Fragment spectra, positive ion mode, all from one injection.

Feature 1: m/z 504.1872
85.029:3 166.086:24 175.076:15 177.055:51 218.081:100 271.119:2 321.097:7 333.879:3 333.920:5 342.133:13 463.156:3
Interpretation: Ion formula C25H30NO10+; adduct and structure open. Estimated probability 0.96. Retention 210 s.
Assigned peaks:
  166.086 = C9H12NO2+
  175.076 = C11H11O2+
  177.055 = C10H9O3+
  218.081 = C12H12NO3+
  321.097 = C16H17O7+
  342.133 = C19H20NO5+

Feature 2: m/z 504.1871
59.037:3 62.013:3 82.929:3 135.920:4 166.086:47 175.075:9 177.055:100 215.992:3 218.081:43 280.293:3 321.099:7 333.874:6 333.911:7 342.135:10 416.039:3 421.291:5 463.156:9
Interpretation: Ion formula C25H30NO10+; adduct and structure open. Estimated probability 0.96. Retention 211 s.
Assigned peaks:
  166.086 = C9H12NO2+
  175.075 = C11H11O2+
  177.055 = C10H9O3+
  218.081 = C12H12NO3+
  321.099 = C16H17O7+
  342.135 = C19H20NO5+

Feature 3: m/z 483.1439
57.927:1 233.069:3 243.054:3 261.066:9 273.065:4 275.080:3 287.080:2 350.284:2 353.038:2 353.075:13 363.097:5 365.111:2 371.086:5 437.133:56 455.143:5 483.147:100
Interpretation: No annotation. Retention 213 s.

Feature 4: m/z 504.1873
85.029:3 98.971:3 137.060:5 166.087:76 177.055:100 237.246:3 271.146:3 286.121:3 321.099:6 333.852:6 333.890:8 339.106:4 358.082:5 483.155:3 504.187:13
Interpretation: Ion formula C25H30NO10+; adduct and structure open. Estimated probability 0.99. Retention 222 s.
Assigned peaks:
  137.060 = C8H9O2+
  166.087 = C9H12NO2+
  177.055 = C10H9O3+
  504.187 = C25H30NO10+ (precursor)

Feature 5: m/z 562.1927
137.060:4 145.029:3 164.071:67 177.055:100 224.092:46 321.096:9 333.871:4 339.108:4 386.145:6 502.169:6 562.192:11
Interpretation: Likely formula C27H31NO12 ([M+H]+, ion C27H32NO12+). Estimated probability 0.93. Retention 236 s.
Assigned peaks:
  164.071 = C9H10NO2+
  177.055 = C10H9O3+
  224.092 = C11H14NO4+
  321.096 = C16H17O7+
  386.145 = C17H24NO9+
  562.192 = C27H32NO12+ (precursor)

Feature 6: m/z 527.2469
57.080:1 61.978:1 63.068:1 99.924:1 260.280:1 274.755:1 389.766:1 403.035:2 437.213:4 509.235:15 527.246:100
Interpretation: Likely formula C24H40O11 ([M+Na]+, ion C24H40NaO11+). Another ion of the same compound would help confirm this. Estimated probability 0.91. Retention 238 s.
Assigned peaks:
  509.235 = C24H38NaO10+
  527.246 = C24H40NaO11+ (precursor)

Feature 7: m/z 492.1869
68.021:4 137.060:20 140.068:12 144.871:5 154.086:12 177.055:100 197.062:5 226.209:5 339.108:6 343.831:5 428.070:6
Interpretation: Likely formula C24H29NO10 ([M+H]+, ion C24H30NO10+). Estimated probability 0.92. Retention 238 s.
Assigned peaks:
  137.060 = C8H9O2+
  154.086 = C8H12NO2+
  177.055 = C10H9O3+
  339.108 = C16H19O8+

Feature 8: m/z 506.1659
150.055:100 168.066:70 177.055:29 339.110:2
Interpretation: Tentative composition C24H28NO11+. Estimated probability 0.80. Retention 243 s.
Assigned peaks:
  150.055 = C8H8NO2+
  168.066 = C8H10NO3+
  177.055 = C10H9O3+

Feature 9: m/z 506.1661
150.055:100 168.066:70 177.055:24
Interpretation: Tentative composition C24H28NO11+. Estimated probability 0.80. Retention 244 s.
Assigned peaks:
  150.055 = C8H8NO2+
  168.066 = C8H10NO3+
  177.055 = C10H9O3+

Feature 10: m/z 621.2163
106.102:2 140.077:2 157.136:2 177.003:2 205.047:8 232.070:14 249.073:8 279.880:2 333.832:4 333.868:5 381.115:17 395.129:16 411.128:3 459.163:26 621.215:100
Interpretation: Likely formula C28H38O14 ([M+Na]+, ion C28H38NaO14+). Class: Lignan glycosides. Estimated probability 0.97. Retention 248 s.
Possible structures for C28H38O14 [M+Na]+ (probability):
  COc1cc(C=CCO)cc(OC)c1OC(CO)C(O)c1cc(OC)c(OC2OC(CO)C(O)C(O)C2O)c(OC)c1: 44%
  COc1cc(C(O)C(COC2OC(CO)C(O)C(O)C2O)Oc2c(OC)cc(CC=CO)cc2OC)cc(OC)c1O: 4%
  COc1cc(OC(CO)C(O)c2cc(OC)c(OC3OC(CO)C(O)C(O)C3O)c(OC)c2)c(OC)cc1C=CCO: 4%
  none of these: 48%
Assigned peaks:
  177.003 = C5H5O7+
  205.047 = C9H10NaO4+
  232.070 = C11H13NaO4+•
  249.073 = C11H14NaO5+
  381.115 = C16H22NaO9+
  459.163 = C22H28NaO9+
  621.215 = C28H38NaO14+ (precursor)

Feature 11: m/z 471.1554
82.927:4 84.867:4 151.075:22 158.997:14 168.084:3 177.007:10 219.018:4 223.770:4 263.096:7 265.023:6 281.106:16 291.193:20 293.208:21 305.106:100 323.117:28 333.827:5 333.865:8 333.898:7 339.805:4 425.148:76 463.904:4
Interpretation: No confident match or formula. Retention 259 s.

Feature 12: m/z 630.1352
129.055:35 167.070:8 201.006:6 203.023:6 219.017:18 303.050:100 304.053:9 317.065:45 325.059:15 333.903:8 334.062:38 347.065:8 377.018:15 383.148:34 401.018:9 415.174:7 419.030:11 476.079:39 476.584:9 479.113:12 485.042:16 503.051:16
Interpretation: No confident match or formula. Retention 260 s.

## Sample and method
Species: Celosia argentea
MS platform: Orbitrap Fusion
Setting: botanical garden, adult live plants
Material: leaf
Project: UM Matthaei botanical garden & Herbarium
Tags: Plant peptides
